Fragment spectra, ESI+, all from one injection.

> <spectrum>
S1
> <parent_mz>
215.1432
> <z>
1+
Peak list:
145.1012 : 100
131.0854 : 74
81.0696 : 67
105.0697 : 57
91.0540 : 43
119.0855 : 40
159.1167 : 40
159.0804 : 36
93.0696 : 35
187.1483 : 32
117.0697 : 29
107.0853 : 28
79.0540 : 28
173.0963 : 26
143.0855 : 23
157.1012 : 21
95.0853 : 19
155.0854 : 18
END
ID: Level 2: 8a-methyl-3,5-dimethylidene-dodecahydronaphtho[2,3-b]furan-2-one | C15H20O2 | [M+H-H2O]+ | C=C1C(=O)OC2CC3(C)CCCC(=C)C3CC12. Compound class: Prenol lipids. RT 654 s.
Peak assignments: m/z 79.0540 C6H7+; m/z 81.0696 C6H9+; m/z 91.0540 C7H7+; m/z 93.0696 C7H9+; m/z 95.0853 C7H11+; m/z 105.0697 C8H9+; m/z 107.0853 C8H11+; m/z 117.0697 C9H9+ loss of C6H10O; m/z 119.0855 C9H11+ loss of C6H8O; m/z 131.0854 C10H11+ loss of C5H8O; m/z 143.0855 C11H11+ loss of C4H8O; m/z 145.1012 C11H13+ loss of C4H6O; m/z 155.0854 C12H11+ loss of C3H8O; m/z 157.1012 C12H13+ loss of C3H6O; m/z 159.0804 C11H11O+ loss of C4H8; m/z 159.1167 C12H15+ loss of C3H4O; m/z 173.0963 C12H13O+ loss of C3H6; m/z 187.1483 C14H19+ loss of CO

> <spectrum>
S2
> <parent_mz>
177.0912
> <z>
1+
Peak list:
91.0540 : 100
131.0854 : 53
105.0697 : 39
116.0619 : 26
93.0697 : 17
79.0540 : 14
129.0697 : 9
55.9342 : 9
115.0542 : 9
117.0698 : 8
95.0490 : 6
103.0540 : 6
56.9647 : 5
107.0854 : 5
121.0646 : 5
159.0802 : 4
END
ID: Composition C11H13O2+; not identified further. Estimated probability 1.00. RT 657 s.
Peak assignments: m/z 79.0540 C6H7+ loss of C5H6O2; m/z 91.0540 C7H7+ loss of C4H6O2; m/z 93.0697 C7H9+ loss of C4H4O2; m/z 95.0490 C6H7O+ loss of C5H6O; m/z 103.0540 C8H7+ loss of C3H6O2; m/z 105.0697 C8H9+ loss of C3H4O2; m/z 107.0854 C8H11+ loss of C3H2O2; m/z 115.0542 C9H7+ loss of C2H6O2; m/z 116.0619 C9H8+•; m/z 117.0698 C9H9+ loss of C2H4O2; m/z 121.0646 C8H9O+ loss of C3H4O; m/z 129.0697 C10H9+ loss of CH4O2; m/z 131.0854 C10H11+ loss of CH2O2; m/z 159.0802 C11H11O+ loss of H2O

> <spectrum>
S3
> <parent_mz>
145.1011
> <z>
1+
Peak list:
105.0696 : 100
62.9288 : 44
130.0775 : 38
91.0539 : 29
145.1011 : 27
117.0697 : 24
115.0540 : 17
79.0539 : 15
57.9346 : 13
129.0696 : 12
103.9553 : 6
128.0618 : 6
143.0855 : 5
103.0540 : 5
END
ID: Composition C11H13+; not identified further. Estimated probability 0.99. RT 673 s.
Peak assignments: m/z 79.0539 C6H7+ loss of C5H6; m/z 91.0539 C7H7+ loss of C4H6; m/z 103.0540 C8H7+ loss of C3H6; m/z 105.0696 C8H9+ loss of C3H4; m/z 115.0540 C9H7+ loss of C2H6; m/z 117.0697 C9H9+ loss of C2H4; m/z 129.0696 C10H9+ loss of CH4; m/z 130.0775 C10H10+•; m/z 145.1011 precursor

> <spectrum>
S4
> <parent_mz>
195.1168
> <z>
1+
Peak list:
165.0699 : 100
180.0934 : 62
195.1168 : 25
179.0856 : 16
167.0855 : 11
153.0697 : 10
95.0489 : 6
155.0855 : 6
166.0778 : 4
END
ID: Composition C15H15+; not identified further. Estimated probability 1.00. RT 673 s.
Peak assignments: m/z 153.0697 C12H9+ loss of C3H6; m/z 155.0855 C12H11+ loss of C3H4; m/z 165.0699 C13H9+ loss of C2H6; m/z 167.0855 C13H11+ loss of C2H4; m/z 179.0856 C14H11+ loss of CH4; m/z 180.0934 C14H12+•; m/z 195.1168 precursor

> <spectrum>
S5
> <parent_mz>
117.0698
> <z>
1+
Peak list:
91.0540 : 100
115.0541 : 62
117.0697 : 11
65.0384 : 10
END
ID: Composition C9H9+; not identified further. Estimated probability 0.96. RT 673 s.
Peak assignments: m/z 65.0384 C5H5+ loss of C4H4; m/z 91.0540 C7H7+ loss of C2H2; m/z 117.0697 precursor

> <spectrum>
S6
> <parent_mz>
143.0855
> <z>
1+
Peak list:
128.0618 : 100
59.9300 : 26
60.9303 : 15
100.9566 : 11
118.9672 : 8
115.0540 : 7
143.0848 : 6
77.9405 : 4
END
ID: Composition C11H11+; not identified further. May be an in-source fragment. Estimated probability 0.97. RT 674 s.
Peak assignments: m/z 115.0540 C9H7+ loss of C2H4; m/z 128.0618 C10H8+•; m/z 143.0848 precursor

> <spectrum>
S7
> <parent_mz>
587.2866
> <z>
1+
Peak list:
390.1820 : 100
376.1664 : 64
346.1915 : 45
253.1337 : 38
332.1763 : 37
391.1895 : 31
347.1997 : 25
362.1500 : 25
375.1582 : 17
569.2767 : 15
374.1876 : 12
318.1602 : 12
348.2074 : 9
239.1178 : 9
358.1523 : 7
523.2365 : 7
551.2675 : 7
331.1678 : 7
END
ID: Ion C33H39N4O6+, likely [M+H]+ of C33H38N4O6; structure open. Class: Tetrapyrroles and derivatives. Estimated probability 0.98. RT 678 s.
Peak assignments: m/z 239.1178 C15H15N2O+; m/z 253.1337 C16H17N2O+; m/z 318.1602 C20H20N3O+; m/z 331.1678 C23H23O2+; m/z 346.1915 C22H24N3O+; m/z 347.1997 C24H27O2+; m/z 348.2074 C22H26N3O+; m/z 362.1500 C21H20N3O3+; m/z 374.1876 C25H26O3+•; m/z 375.1582 C24H23O4+; m/z 569.2767 C33H37N4O5+ loss of H2O

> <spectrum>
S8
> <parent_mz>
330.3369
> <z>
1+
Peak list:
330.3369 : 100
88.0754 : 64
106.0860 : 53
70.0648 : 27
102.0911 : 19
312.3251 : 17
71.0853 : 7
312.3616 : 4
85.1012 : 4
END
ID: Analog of 2,2'-(Tetradecylimino)diethanol (CCCCCCCCCCCCCCN(CCO)CCO); mass difference +28.0313, +C2H4. Ion C20H44NO2+, neutral C20H43NO2. Probably C2H4 more (chain two carbons longer, or two methyls); the site is not known. The scaffold is a hypothesis. RT 690 s.
Peak assignments: m/z 70.0648 C4H8N+; m/z 71.0853 C5H11+; m/z 85.1012 C6H13+; m/z 88.0754 C4H10NO+; m/z 102.0911 C5H12NO+; m/z 106.0860 C4H12NO2+; m/z 312.3251 C20H42NO+ loss of H2O; m/z 330.3369 precursor

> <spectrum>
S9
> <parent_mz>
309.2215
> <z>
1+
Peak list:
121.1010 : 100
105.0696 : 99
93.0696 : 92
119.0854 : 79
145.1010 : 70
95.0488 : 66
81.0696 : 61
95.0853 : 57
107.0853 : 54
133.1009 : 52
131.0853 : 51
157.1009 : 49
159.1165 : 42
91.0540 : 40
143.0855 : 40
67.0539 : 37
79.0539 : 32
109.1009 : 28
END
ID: Composition C22H29O+; not identified further. Estimated probability 0.97. RT 692 s.
Peak assignments: m/z 67.0539 C5H7+; m/z 79.0539 C6H7+; m/z 81.0696 C6H9+; m/z 91.0540 C7H7+; m/z 93.0696 C7H9+; m/z 95.0488 C6H7O+; m/z 95.0853 C7H11+; m/z 105.0696 C8H9+; m/z 107.0853 C8H11+; m/z 109.1009 C8H13+; m/z 119.0854 C9H11+; m/z 121.1010 C9H13+; m/z 131.0853 C10H11+; m/z 133.1009 C10H13+; m/z 143.0855 C11H11+; m/z 145.1010 C11H13+; m/z 157.1009 C12H13+; m/z 159.1165 C12H15+

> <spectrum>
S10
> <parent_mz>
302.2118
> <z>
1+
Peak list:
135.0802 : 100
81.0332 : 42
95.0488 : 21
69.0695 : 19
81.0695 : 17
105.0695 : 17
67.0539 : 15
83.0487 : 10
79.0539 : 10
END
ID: Composition C19H28NO2+; not identified further. Class: Phenol ethers. Estimated probability 1.00. RT 695 s.
Peak assignments: m/z 67.0539 C5H7+; m/z 69.0695 C5H9+; m/z 79.0539 C6H7+; m/z 81.0332 C5H5O+; m/z 81.0695 C6H9+; m/z 83.0487 C5H7O+; m/z 95.0488 C6H7O+; m/z 105.0695 C8H9+; m/z 135.0802 C9H11O+

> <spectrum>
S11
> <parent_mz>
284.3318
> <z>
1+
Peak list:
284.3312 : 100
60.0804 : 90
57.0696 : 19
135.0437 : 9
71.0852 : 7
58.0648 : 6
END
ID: Ion C19H42N+, likely [M]+ of C19H42N; structure open. Class: Organonitrogen compounds. Estimated probability 0.99. RT 727 s.
Candidates for C19H42N [M]+, with the chance of each: cetrimonium, CCCCCCCCCCCCCCCC[N+](C)(C)C 17%; not listed 83%
Peak assignments: m/z 57.0696 C4H9+; m/z 58.0648 C3H8N+; m/z 60.0804 C3H10N+; m/z 71.0852 C5H11+; m/z 284.3312 precursor

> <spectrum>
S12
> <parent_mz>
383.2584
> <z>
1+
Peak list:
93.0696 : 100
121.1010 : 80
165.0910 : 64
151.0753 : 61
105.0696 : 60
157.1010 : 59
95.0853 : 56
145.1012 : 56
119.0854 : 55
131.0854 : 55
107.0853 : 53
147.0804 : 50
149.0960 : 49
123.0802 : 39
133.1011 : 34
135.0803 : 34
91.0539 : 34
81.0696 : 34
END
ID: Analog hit: terpestacin | CC1=CCC2(C)C(=O)C(O)=C(C(C)CO)C2CC=C(C)C(O)CCC(C)=CCC1 | [M+H-H2O]+ | delta -2.0157 | -H2. Ion formula C25H35O3+. The scaffold is a hypothesis. RT 751 s.
Peak assignments: m/z 81.0696 C6H9+; m/z 91.0539 C7H7+; m/z 93.0696 C7H9+; m/z 95.0853 C7H11+; m/z 105.0696 C8H9+; m/z 107.0853 C8H11+; m/z 119.0854 C9H11+; m/z 121.1010 C9H13+; m/z 123.0802 C8H11O+; m/z 131.0854 C10H11+; m/z 133.1011 C10H13+; m/z 135.0803 C9H11O+; m/z 145.1012 C11H13+; m/z 147.0804 C10H11O+; m/z 149.0960 C10H13O+; m/z 151.0753 C9H11O2+; m/z 157.1010 C12H13+

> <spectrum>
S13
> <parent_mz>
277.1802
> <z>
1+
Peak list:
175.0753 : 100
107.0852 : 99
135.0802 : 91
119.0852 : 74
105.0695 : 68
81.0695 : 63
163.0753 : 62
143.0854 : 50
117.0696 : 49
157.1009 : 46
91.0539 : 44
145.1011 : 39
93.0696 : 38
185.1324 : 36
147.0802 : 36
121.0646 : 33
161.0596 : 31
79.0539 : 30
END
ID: Ion C17H25O3+, likely [M+H]+ of C17H24O3; structure open. Class: Prenol lipids. Estimated probability 0.85. RT 751 s.
Candidates for C17H24O3 [M+H]+, with the chance of each: CCOC12C=C3CCCC(C)C3(C)CC1=C(C)C(=O)O2 11%; C=C1CCCC2(C)CC3(OCC)OC(=O)C(C)=C3CC12 9%; not listed 80%
Peak assignments: m/z 79.0539 C6H7+; m/z 81.0695 C6H9+; m/z 91.0539 C7H7+; m/z 93.0696 C7H9+; m/z 105.0695 C8H9+; m/z 107.0852 C8H11+; m/z 117.0696 C9H9+; m/z 119.0852 C9H11+; m/z 121.0646 C8H9O+; m/z 135.0802 C9H11O+; m/z 143.0854 C11H11+; m/z 145.1011 C11H13+; m/z 147.0802 C10H11O+; m/z 157.1009 C12H13+; m/z 161.0596 C10H9O2+; m/z 163.0753 C10H11O2+; m/z 175.0753 C11H11O2+; m/z 185.1324 C14H17+ loss of C3H8O3

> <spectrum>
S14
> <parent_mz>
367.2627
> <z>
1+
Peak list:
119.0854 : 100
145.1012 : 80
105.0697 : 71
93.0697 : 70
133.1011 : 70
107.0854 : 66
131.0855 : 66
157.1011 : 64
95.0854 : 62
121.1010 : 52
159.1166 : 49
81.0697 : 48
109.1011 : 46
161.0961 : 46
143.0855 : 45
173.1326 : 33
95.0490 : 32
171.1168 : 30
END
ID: Composition C25H35O2+; not identified further. Class: Prenol lipids. Estimated probability 0.99. RT 786 s.
Candidates, with the chance of each: CC(C=O)=CC=CC=C(C)C=CC=C(C)C=CC1C(C)=CC(O)CC1(C)C as [M+H]+ 19%; CC(C=O)=CC=CC=C(C)C=CC=C(C)C=CC1(O)C(C)(C)CCCC1(C)O as [M+H-H2O]+ 8%; not listed 73%
Peak assignments: m/z 81.0697 C6H9+; m/z 93.0697 C7H9+; m/z 95.0490 C6H7O+; m/z 95.0854 C7H11+; m/z 105.0697 C8H9+; m/z 107.0854 C8H11+; m/z 109.1011 C8H13+; m/z 119.0854 C9H11+; m/z 121.1010 C9H13+; m/z 131.0855 C10H11+; m/z 133.1011 C10H13+; m/z 143.0855 C11H11+; m/z 145.1012 C11H13+; m/z 157.1011 C12H13+; m/z 159.1166 C12H15+; m/z 161.0961 C11H13O+; m/z 171.1168 C13H15+; m/z 173.1326 C13H17+

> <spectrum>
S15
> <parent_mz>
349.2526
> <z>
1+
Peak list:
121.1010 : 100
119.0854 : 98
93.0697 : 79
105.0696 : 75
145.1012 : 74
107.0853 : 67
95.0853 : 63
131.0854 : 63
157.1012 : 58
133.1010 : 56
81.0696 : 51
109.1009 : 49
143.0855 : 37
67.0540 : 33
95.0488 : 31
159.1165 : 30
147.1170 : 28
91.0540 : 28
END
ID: Composition C25H33O+; not identified further. Estimated probability 0.91. RT 786 s.
Candidates, with the chance of each: CC(C=O)=CC=CC=C(C)C=CC=C(C)C=CC1C(C)=CC(O)CC1(C)C as [M+H-H2O]+ 9%; CC(C=O)=CC=CC=C(C)C=CC=C(C)C=CC1C(C)=CC=CC1(C)C as [M+H]+ (in silico) 4%; CC(C)=CC=CC(C)=CC=CC(C)=CC=CC=C(C)C=CC=C(C)C=O as [M+H]+ (in silico) 3%; not listed 84%
Peak assignments: m/z 67.0540 C5H7+; m/z 81.0696 C6H9+; m/z 91.0540 C7H7+; m/z 93.0697 C7H9+; m/z 95.0488 C6H7O+; m/z 95.0853 C7H11+; m/z 105.0696 C8H9+; m/z 107.0853 C8H11+; m/z 109.1009 C8H13+; m/z 119.0854 C9H11+; m/z 121.1010 C9H13+; m/z 131.0854 C10H11+; m/z 133.1010 C10H13+; m/z 143.0855 C11H11+; m/z 145.1012 C11H13+; m/z 147.1170 C11H15+; m/z 157.1012 C12H13+; m/z 159.1165 C12H15+

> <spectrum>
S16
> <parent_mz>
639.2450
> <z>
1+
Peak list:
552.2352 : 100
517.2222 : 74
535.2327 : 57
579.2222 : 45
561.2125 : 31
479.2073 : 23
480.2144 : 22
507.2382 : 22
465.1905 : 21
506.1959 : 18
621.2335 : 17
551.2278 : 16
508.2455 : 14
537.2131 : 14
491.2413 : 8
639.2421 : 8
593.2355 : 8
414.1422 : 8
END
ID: Ion C35H35N4O8+, likely [M+H]+ of C35H34N4O8; structure open. Class: Tetrapyrroles and derivatives. Estimated probability 0.94. RT 795 s.
Peak assignments: m/z 506.1959 C32H28NO5+; m/z 537.2131 C31H29N4O5+; m/z 551.2278 C32H31N4O5+ loss of C3H4O3; m/z 561.2125 C33H29N4O5+ loss of C2H6O3; m/z 579.2222 C33H31N4O6+ loss of C2H4O2; m/z 621.2335 C35H33N4O7+ loss of H2O; m/z 639.2421 precursor

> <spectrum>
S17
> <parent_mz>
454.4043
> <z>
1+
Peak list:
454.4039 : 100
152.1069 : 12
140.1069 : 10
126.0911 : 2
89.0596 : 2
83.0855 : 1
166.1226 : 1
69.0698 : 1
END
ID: C31H52NO+ fits the precursor and fragments; [M+H]+ of C31H51NO. Structure not assigned. RT 807 s.
Peak assignments: m/z 69.0698 C5H9+; m/z 83.0855 C6H11+; m/z 126.0911 C7H12NO+; m/z 140.1069 C8H14NO+; m/z 152.1069 C9H14NO+; m/z 166.1226 C10H16NO+; m/z 454.4039 precursor

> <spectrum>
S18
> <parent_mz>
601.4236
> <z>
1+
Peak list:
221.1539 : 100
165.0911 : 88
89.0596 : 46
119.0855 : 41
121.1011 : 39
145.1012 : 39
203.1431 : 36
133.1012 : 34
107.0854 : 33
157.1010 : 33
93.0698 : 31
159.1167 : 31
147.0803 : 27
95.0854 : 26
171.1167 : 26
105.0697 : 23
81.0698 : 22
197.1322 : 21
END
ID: Composition C40H57O4+; not identified further. Class: Prenol lipids. Estimated probability 1.00. RT 829 s.
Peak assignments: m/z 81.0698 C6H9+; m/z 93.0698 C7H9+; m/z 95.0854 C7H11+; m/z 105.0697 C8H9+; m/z 107.0854 C8H11+; m/z 119.0855 C9H11+; m/z 121.1011 C9H13+; m/z 133.1012 C10H13+; m/z 145.1012 C11H13+; m/z 147.0803 C10H11O+; m/z 157.1010 C12H13+; m/z 159.1167 C12H15+; m/z 165.0911 C10H13O2+; m/z 171.1167 C13H15+; m/z 197.1322 C15H17+; m/z 203.1431 C14H19O+; m/z 221.1539 C14H21O2+

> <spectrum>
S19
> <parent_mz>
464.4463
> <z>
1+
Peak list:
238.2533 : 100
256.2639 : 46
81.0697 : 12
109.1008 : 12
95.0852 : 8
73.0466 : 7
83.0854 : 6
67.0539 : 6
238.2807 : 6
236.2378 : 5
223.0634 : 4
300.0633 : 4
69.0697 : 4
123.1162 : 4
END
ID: Composition C30H58NO2+; not identified further. Estimated probability 0.99. RT 846 s.
Peak assignments: m/z 67.0539 C5H7+; m/z 69.0697 C5H9+; m/z 81.0697 C6H9+; m/z 83.0854 C6H11+; m/z 95.0852 C7H11+; m/z 109.1008 C8H13+; m/z 123.1162 C9H15+; m/z 236.2378 C16H30N+; m/z 238.2533 C16H32N+; m/z 256.2639 C16H34NO+

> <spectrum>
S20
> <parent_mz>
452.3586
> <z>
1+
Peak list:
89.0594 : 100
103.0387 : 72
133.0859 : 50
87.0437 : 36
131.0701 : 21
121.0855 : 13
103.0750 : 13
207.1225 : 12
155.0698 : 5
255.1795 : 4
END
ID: Ion C23H50NO7+, likely [M+NH4]+ of C23H46O7; structure open. Estimated probability 0.93. RT 853 s.
Candidates for C23H46O7 [M+NH4]+, with the chance of each: C=CCCCCCCCCCOCCOCCOCCOCCOCCOCCO 11%; CCCCCCCCCCCCC(=O)OCCOCCOCCOCCOCCO (in silico) 5%; not listed 84%
Peak assignments: m/z 87.0437 C4H7O2+; m/z 89.0594 C4H9O2+; m/z 103.0387 C4H7O3+; m/z 103.0750 C5H11O2+; m/z 121.0855 C5H13O3+; m/z 131.0701 C6H11O3+; m/z 133.0859 C6H13O3+; m/z 155.0698 C8H11O3+; m/z 207.1225 C9H19O5+

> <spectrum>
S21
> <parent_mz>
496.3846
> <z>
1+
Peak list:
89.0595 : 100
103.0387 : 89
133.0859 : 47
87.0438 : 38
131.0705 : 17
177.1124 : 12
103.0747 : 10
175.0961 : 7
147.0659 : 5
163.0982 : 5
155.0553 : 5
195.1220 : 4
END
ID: Ion C25H54NO8+, likely [M+NH4]+ of C25H50O8; structure open. Class: Carboxylic acids and derivatives. Estimated probability 0.97. RT 853 s.
Candidates for C25H50O8 [M+NH4]+, with the chance of each: CCCCCCCCCCCCCOCCOCCOCCOCCOCCOCC(=O)O 7%; CCCCCCCCCCCCCOC(=O)COCCOCCOCCOCCOCCO (in silico) 3%; not listed 90%
Peak assignments: m/z 87.0438 C4H7O2+; m/z 89.0595 C4H9O2+; m/z 103.0387 C4H7O3+; m/z 103.0747 C5H11O2+; m/z 131.0705 C6H11O3+; m/z 133.0859 C6H13O3+; m/z 155.0553 C4H11O6+; m/z 175.0961 C8H15O4+; m/z 177.1124 C8H17O4+; m/z 195.1220 C8H19O5+

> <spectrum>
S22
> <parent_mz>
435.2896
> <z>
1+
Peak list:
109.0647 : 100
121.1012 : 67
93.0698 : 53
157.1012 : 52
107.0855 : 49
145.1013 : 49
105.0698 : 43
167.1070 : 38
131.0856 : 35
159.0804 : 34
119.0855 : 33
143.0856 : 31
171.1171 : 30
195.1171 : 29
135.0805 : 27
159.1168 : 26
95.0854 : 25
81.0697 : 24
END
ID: Composition C29H39O3+; not identified further. Estimated probability 0.93. RT 854 s.
Peak assignments: m/z 81.0697 C6H9+; m/z 93.0698 C7H9+; m/z 95.0854 C7H11+; m/z 105.0698 C8H9+; m/z 107.0855 C8H11+; m/z 109.0647 C7H9O+; m/z 119.0855 C9H11+; m/z 121.1012 C9H13+; m/z 131.0856 C10H11+; m/z 135.0805 C9H11O+; m/z 143.0856 C11H11+; m/z 145.1013 C11H13+; m/z 157.1012 C12H13+; m/z 159.0804 C11H11O+; m/z 159.1168 C12H15+; m/z 167.1070 C10H15O2+; m/z 171.1171 C13H15+; m/z 195.1171 C15H15+

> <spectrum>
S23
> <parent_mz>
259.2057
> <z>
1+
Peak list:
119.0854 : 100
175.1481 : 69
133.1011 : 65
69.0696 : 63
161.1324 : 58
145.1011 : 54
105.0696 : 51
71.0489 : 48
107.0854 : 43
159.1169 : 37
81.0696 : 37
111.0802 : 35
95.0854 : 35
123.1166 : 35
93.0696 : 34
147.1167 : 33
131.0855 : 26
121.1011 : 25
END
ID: Composition C18H27O+; not identified further. Class: Prenol lipids. Estimated probability 1.00. RT 860 s.
Peak assignments: m/z 69.0696 C5H9+; m/z 71.0489 C4H7O+; m/z 81.0696 C6H9+; m/z 93.0696 C7H9+; m/z 95.0854 C7H11+; m/z 105.0696 C8H9+; m/z 107.0854 C8H11+; m/z 111.0802 C7H11O+; m/z 119.0854 C9H11+; m/z 121.1011 C9H13+; m/z 123.1166 C9H15+; m/z 131.0855 C10H11+; m/z 133.1011 C10H13+; m/z 145.1011 C11H13+; m/z 147.1167 C11H15+; m/z 159.1169 C12H15+; m/z 161.1324 C12H17+ loss of C6H10O; m/z 175.1481 C13H19+ loss of C5H8O

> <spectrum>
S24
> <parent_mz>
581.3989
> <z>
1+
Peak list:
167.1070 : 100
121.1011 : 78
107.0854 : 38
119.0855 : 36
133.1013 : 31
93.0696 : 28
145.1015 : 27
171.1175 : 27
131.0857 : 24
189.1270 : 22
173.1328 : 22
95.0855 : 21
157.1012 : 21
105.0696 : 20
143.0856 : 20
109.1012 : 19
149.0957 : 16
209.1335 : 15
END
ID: Tentative composition C40H53O3+. Estimated probability 0.78. RT 861 s.
Peak assignments: m/z 93.0696 C7H9+; m/z 95.0855 C7H11+; m/z 105.0696 C8H9+; m/z 107.0854 C8H11+; m/z 109.1012 C8H13+; m/z 119.0855 C9H11+; m/z 121.1011 C9H13+; m/z 131.0857 C10H11+; m/z 133.1013 C10H13+; m/z 143.0856 C11H11+; m/z 145.1015 C11H13+; m/z 149.0957 C10H13O+; m/z 157.1012 C12H13+; m/z 167.1070 C10H15O2+; m/z 171.1175 C13H15+; m/z 173.1328 C13H17+; m/z 189.1270 C13H17O+

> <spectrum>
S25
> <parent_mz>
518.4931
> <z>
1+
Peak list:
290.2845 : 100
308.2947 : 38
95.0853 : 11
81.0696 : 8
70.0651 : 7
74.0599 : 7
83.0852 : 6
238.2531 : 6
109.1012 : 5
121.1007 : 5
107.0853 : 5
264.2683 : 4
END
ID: Composition C34H64NO2+; not identified further. Estimated probability 0.97. RT 878 s.
Peak assignments: m/z 70.0651 C4H8N+; m/z 74.0599 C3H8NO+; m/z 81.0696 C6H9+; m/z 83.0852 C6H11+; m/z 95.0853 C7H11+; m/z 107.0853 C8H11+; m/z 109.1012 C8H13+; m/z 121.1007 C9H13+; m/z 238.2531 C16H32N+; m/z 264.2683 C18H34N+; m/z 290.2845 C20H36N+; m/z 308.2947 C20H38NO+

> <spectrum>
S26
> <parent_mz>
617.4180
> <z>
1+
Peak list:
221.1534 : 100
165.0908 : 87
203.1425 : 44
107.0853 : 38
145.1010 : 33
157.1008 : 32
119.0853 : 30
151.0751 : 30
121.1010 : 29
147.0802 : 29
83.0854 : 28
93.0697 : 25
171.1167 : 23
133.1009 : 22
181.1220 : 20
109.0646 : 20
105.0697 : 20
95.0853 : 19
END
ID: Tentative composition C40H57O5+. Estimated probability 0.88. RT 880 s.
Peak assignments: m/z 83.0854 C6H11+; m/z 93.0697 C7H9+; m/z 95.0853 C7H11+; m/z 105.0697 C8H9+; m/z 107.0853 C8H11+; m/z 109.0646 C7H9O+; m/z 119.0853 C9H11+; m/z 121.1010 C9H13+; m/z 133.1009 C10H13+; m/z 145.1010 C11H13+; m/z 147.0802 C10H11O+; m/z 151.0751 C9H11O2+; m/z 157.1008 C12H13+; m/z 165.0908 C10H13O2+; m/z 171.1167 C13H15+; m/z 181.1220 C11H17O2+; m/z 203.1425 C14H19O+; m/z 221.1534 C14H21O2+

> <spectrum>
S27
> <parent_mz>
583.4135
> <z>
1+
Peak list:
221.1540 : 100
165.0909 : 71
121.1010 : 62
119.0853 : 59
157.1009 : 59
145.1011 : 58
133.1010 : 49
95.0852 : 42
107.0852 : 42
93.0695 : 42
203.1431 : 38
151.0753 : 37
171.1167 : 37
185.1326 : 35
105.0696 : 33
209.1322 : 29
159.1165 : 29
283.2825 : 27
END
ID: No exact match. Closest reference: Antheraxanthin, CC(C=CC=C(C)C=CC1=C(C)CC(O)CC1(C)C)=CC=CC=C(C)C=CC=C(C)C=CC12OC1(C)CC(O)CC2(C)C ([M+H]+ 585.4302), shifted by -2.0157 (-H2). Likely C40H54O3, observed as [M+H]+. Treat the relationship as a lead only. RT 881 s.
Peak assignments: m/z 93.0695 C7H9+; m/z 95.0852 C7H11+; m/z 105.0696 C8H9+; m/z 107.0852 C8H11+; m/z 119.0853 C9H11+; m/z 121.1010 C9H13+; m/z 133.1010 C10H13+; m/z 145.1011 C11H13+; m/z 157.1009 C12H13+; m/z 159.1165 C12H15+; m/z 165.0909 C10H13O2+; m/z 171.1167 C13H15+; m/z 185.1326 C14H17+; m/z 203.1431 C14H19O+; m/z 209.1322 C16H17+; m/z 221.1540 C14H21O2+

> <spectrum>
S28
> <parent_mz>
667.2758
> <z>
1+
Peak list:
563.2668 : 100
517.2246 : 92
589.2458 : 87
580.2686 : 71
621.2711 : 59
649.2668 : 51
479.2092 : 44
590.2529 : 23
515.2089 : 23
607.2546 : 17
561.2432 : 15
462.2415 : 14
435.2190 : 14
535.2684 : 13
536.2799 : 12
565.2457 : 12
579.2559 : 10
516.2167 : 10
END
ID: Ion C37H39N4O8+, likely [M+H]+ of C37H38N4O8; structure open. Class: Tetrapyrroles and derivatives. Estimated probability 0.92. RT 890 s.
Candidates for C37H38N4O8 [M+H]+, with the chance of each: C=CC1=C(C)C2=NC1=CC1=NC(=C(CC)C1=CO)C=C1N=C3C(=C1C)C(=O)OC(O)(C(=O)OC)C3=C1NC(=C2)C(C)C1CCC(=O)OCC 17%; not listed 83%
Peak assignments: m/z 435.2190 C30H29NO2+•; m/z 462.2415 C32H32NO2+; m/z 479.2092 C34H27N2O+; m/z 516.2167 C34H30NO4+; m/z 536.2799 C35H38NO4+; m/z 563.2668 C36H37NO5+•; m/z 580.2686 C36H38NO6+ loss of CHN3O2; m/z 607.2546 C35H35N4O6+ loss of C2H4O2; m/z 621.2711 C36H37N4O6+ loss of CH2O2; m/z 649.2668 C37H37N4O7+ loss of H2O

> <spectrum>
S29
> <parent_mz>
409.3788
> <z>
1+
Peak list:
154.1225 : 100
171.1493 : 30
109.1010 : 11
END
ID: Composition C25H49N2O2+; not identified further. Estimated probability 0.99. RT 897 s.
Peak assignments: m/z 109.1010 C8H13+; m/z 154.1225 C9H16NO+; m/z 171.1493 C9H19N2O+

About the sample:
Species: Piper
Mass spectrometer: Orbitrap ID-X
Preparation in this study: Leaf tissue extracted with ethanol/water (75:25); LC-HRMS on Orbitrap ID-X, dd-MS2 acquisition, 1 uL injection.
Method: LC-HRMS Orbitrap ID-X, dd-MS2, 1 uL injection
Extract: ethanol/water 75:25
Material: leaf
Project: Piper Plants LC-HRMS Screening
